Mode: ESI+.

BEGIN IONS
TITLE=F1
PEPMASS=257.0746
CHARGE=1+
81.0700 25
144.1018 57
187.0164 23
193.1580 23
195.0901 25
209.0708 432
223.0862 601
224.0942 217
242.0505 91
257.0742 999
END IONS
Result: Ion C14H13N2OS+, likely [M+H]+ of C14H12N2OS; structure open. Retention time: 5.1 min.

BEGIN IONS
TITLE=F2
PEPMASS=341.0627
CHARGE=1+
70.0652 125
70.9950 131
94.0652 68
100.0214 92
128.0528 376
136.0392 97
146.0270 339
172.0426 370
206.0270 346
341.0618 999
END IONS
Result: Ion C14H17N2O4S2+, likely [M+H]+ of C14H16N2O4S2; structure open. Likely class: Carboxylic acids and derivatives. Retention time: 5.2 min.

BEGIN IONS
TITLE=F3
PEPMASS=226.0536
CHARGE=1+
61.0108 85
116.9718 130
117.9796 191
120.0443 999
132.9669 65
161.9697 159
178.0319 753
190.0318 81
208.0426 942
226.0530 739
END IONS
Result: Ion C10H12NO3S+, likely [M+H]+ of C10H11NO3S; structure open. Retention time: 5.2 min.
Ranked candidates for C10H11NO3S [M+H]+: OCC1N=C(c2ccccc2O)SC1O (in silico), p=0.05; Oc1ccccc1C1=NC(C(O)O)CS1 (in silico), p=0.04; OCC1(O)CSC(c2ccccc2O)=N1 (in silico), p=0.03; other, p=0.88

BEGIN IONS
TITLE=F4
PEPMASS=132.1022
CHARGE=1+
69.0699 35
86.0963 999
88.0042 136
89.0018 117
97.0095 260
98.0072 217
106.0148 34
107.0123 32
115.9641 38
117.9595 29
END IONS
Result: Ion C6H14NO2+, likely [M+H]+ of C6H13NO2; structure open. Likely class: Carboxylic acids and derivatives. Retention time: 5.2 min.
Ranked candidates for C6H13NO2 [M+H]+: Leucine, CC(C)CC(N)C(=O)O, p=0.13; Isoleucine, CCC(C)C(N)C(=O)O, p=0.06; Norleucine, CCCCC(N)C(=O)O, p=0.04; other, p=0.77

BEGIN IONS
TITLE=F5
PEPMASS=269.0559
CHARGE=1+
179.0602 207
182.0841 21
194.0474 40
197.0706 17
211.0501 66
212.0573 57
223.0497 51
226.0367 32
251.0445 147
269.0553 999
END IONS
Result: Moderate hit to Phenazine-1,6-dicarboxylic acid, O=C(O)c1cccc2nc3c(C(=O)O)cccc3nc12; C14H8N2O4 as [M+H]+. The formula is firmer than the structure. Belongs to Organoheterocyclic compounds / Diazanaphthalenes. Retention time: 5.2 min.

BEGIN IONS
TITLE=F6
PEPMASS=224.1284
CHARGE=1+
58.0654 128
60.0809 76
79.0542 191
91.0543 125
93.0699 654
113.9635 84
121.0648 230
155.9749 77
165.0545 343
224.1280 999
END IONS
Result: Ion formula C12H18NO3+; adduct and structure open. Retention time: 5.2 min.
Ranked candidates for C12H18NO3 [M]+: tyrosine betaine, C[N+](C)(C)C(Cc1ccc(O)cc1)C(=O)O, p=0.10; C[N+](C)(C)CC(OC(=O)O)c1ccccc1 (in silico), p=0.05; other, p=0.85

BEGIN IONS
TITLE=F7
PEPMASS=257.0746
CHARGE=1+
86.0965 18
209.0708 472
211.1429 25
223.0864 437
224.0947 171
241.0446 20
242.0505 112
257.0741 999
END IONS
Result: Ion C14H13N2OS+, likely [M+H]+ of C14H12N2OS; structure open. Retention time: 5.2 min.

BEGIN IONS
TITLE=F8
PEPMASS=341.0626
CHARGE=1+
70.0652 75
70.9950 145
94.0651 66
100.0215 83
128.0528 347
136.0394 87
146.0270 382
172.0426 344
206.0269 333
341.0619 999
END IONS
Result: Ion C14H17N2O4S2+, likely [M+H]+ of C14H16N2O4S2; structure open. Likely class: Carboxylic acids and derivatives. Retention time: 5.3 min.

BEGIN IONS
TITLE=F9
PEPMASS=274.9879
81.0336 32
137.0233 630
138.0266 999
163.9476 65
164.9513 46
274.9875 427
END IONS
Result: No annotation. Retention time: 5.3 min.

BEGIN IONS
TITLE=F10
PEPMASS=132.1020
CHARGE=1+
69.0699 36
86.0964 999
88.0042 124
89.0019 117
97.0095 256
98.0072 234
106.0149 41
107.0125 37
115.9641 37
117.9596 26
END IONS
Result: Ion C6H14NO2+, likely [M+H]+ of C6H13NO2; structure open. Retention time: 5.3 min.
Ranked candidates for C6H13NO2 [M+H]+: Leucine, CC(C)CC(N)C(=O)O, p=0.13; Isoleucine, CCC(C)C(N)C(=O)O, p=0.06; Norleucine, CCCCC(N)C(=O)O, p=0.04; other, p=0.77

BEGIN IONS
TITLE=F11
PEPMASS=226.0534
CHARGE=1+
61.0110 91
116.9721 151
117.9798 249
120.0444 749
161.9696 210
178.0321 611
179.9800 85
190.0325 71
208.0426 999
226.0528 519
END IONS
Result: Ion C10H12NO3S+, likely [M+H]+ of C10H11NO3S; structure open. Retention time: 5.3 min.
Ranked candidates for C10H11NO3S [M+H]+: OCC1N=C(c2ccccc2O)SC1O (in silico), p=0.05; Oc1ccccc1C1=NC(C(O)O)CS1 (in silico), p=0.04; OCC1(O)CSC(c2ccccc2O)=N1 (in silico), p=0.03; other, p=0.88

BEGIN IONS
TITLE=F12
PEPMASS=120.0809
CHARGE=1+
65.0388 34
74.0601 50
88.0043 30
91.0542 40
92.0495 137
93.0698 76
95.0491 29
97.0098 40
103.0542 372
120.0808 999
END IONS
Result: Ion formula C8H10N+; adduct and structure open. Likely class: Organonitrogen compounds. May be an in-source fragment. Retention time: 5.3 min.

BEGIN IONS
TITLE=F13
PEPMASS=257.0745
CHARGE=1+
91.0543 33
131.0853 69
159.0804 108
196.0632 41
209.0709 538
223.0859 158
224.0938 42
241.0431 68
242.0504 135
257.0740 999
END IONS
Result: Ion C14H13N2OS+, likely [M+H]+ of C14H12N2OS; structure open. Retention time: 5.3 min.

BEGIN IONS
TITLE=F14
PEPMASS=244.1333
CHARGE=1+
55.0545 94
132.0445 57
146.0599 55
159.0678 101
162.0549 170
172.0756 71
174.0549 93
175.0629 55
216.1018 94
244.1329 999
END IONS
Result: Ion formula C15H18NO2+; adduct and structure open. Retention time: 5.4 min.

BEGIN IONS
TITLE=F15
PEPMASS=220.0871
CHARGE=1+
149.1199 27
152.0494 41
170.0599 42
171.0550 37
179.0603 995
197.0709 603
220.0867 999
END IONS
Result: No confident match or formula. Retention time: 5.5 min.

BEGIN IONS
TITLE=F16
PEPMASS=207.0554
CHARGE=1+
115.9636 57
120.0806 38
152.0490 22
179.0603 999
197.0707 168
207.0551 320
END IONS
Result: Ion formula C13H7N2O+; adduct and structure open. Retention time: 5.5 min.

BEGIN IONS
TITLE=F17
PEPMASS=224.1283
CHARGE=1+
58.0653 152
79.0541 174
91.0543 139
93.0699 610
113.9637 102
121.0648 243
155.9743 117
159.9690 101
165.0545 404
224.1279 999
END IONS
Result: Ion formula C12H18NO3+; adduct and structure open. Retention time: 5.5 min.

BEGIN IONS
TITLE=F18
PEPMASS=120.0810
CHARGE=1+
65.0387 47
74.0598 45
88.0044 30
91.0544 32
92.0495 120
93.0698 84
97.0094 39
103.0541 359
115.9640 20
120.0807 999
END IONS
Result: Ion formula C8H10N+; adduct and structure open. Likely class: Organonitrogen compounds. Retention time: 5.5 min.

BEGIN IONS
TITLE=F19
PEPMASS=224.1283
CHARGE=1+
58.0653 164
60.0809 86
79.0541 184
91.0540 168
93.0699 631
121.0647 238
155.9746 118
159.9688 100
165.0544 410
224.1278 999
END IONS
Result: Ion formula C12H18NO3+; adduct and structure open. Retention time: 5.6 min.

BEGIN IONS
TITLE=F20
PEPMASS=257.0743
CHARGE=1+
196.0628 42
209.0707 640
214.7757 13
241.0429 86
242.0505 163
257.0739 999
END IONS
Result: Ion C14H13N2OS+, likely [M+H]+ of C14H12N2OS; structure open. Retention time: 5.7 min.

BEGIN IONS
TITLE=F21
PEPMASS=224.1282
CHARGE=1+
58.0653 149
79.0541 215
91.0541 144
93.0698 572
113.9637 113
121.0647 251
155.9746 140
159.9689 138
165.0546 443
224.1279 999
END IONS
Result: Ion formula C12H18NO3+; adduct and structure open. Retention time: 5.7 min.

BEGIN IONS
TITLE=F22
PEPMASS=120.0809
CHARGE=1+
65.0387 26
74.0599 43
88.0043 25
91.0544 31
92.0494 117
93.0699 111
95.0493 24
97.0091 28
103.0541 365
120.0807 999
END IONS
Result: Ion formula C8H10N+; adduct and structure open. Likely class: Organonitrogen compounds. May be an in-source fragment. Retention time: 5.8 min.

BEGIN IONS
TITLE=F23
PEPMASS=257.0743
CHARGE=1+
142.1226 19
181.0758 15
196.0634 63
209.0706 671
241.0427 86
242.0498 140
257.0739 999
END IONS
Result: Ion C14H13N2OS+, likely [M+H]+ of C14H12N2OS; structure open. Retention time: 5.8 min.

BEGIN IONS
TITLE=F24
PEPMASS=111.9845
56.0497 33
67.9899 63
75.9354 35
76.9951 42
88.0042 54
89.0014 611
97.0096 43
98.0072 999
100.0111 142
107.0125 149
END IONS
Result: Unassigned. Retention time: 5.8 min.

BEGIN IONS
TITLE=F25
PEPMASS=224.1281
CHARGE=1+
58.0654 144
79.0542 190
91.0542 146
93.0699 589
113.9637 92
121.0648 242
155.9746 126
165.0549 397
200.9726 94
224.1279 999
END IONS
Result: Ion formula C12H18NO3+; adduct and structure open. Retention time: 5.8 min.

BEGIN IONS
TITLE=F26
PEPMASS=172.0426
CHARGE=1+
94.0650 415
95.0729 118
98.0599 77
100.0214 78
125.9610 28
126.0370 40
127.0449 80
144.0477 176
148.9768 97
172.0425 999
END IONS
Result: Ion formula C7H10NO2S+; adduct and structure open. Retention time: 5.8 min.

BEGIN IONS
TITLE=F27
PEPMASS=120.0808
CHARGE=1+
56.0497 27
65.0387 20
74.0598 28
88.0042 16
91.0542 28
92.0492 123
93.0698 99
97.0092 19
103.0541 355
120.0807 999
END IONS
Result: Ion formula C8H10N+; adduct and structure open. Retention time: 5.9 min.

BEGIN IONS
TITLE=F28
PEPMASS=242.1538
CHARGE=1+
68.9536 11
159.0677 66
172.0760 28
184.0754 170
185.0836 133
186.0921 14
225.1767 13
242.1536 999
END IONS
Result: Level 4: C16H20NO+. Retention time: 5.9 min.

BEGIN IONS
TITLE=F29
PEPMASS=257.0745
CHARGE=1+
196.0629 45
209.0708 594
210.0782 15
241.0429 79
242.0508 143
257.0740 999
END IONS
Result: Ion C14H13N2OS+, likely [M+H]+ of C14H12N2OS; structure open. Retention time: 5.9 min.

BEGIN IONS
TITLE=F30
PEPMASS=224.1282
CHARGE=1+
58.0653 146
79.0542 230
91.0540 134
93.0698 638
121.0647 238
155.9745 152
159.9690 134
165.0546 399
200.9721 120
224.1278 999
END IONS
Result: Ion formula C12H18NO3+; adduct and structure open. Retention time: 5.9 min.

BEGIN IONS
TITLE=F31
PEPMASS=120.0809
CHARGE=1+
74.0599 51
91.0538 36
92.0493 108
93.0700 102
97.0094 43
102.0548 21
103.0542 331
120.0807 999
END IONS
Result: Ion formula C8H10N+; adduct and structure open. Retention time: 6.0 min.

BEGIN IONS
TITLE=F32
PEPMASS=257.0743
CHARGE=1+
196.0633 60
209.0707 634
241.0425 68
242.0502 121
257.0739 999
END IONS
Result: Ion C14H13N2OS+, likely [M+H]+ of C14H12N2OS; structure open. Retention time: 6.0 min.

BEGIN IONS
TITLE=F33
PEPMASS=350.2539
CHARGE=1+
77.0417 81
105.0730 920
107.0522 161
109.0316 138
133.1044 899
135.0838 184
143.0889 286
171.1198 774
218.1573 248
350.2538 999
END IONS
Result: Unassigned. Retention time: 6.0 min.

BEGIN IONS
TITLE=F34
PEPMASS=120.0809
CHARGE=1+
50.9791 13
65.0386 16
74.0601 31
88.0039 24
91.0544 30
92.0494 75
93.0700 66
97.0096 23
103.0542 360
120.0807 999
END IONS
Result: Ion formula C8H10N+; adduct and structure open. Likely class: Organonitrogen compounds. Retention time: 6.1 min.

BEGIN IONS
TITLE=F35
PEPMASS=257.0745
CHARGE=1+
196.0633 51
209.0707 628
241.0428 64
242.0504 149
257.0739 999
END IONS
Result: Ion C14H13N2OS+, likely [M+H]+ of C14H12N2OS; structure open. Retention time: 6.1 min.

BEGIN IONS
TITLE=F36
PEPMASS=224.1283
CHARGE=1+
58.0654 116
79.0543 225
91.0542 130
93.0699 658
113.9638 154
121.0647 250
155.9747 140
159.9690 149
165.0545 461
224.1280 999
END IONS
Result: Ion formula C12H18NO3+; adduct and structure open. Retention time: 6.1 min.

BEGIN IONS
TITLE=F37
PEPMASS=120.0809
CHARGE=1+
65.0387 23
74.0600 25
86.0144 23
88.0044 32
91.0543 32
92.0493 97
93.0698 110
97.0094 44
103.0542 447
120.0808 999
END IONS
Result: Ion formula C8H10N+; adduct and structure open. Likely class: Organonitrogen compounds. Retention time: 6.2 min.

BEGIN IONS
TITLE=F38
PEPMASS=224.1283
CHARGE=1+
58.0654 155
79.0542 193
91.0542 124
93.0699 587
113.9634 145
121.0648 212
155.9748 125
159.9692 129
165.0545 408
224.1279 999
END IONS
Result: Ion formula C12H18NO3+; adduct and structure open. Retention time: 6.2 min.

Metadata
Species: Pseudomonas aeruginosa
Instrument: Q Exactive
Strain: isolate VVP3
Material: culture
Medium: Lysogeny Broth (LB)
Health: cystic fibrosis clinical isolate
Extract: methanol
Dataset: P aeruginosa specialized metabolome
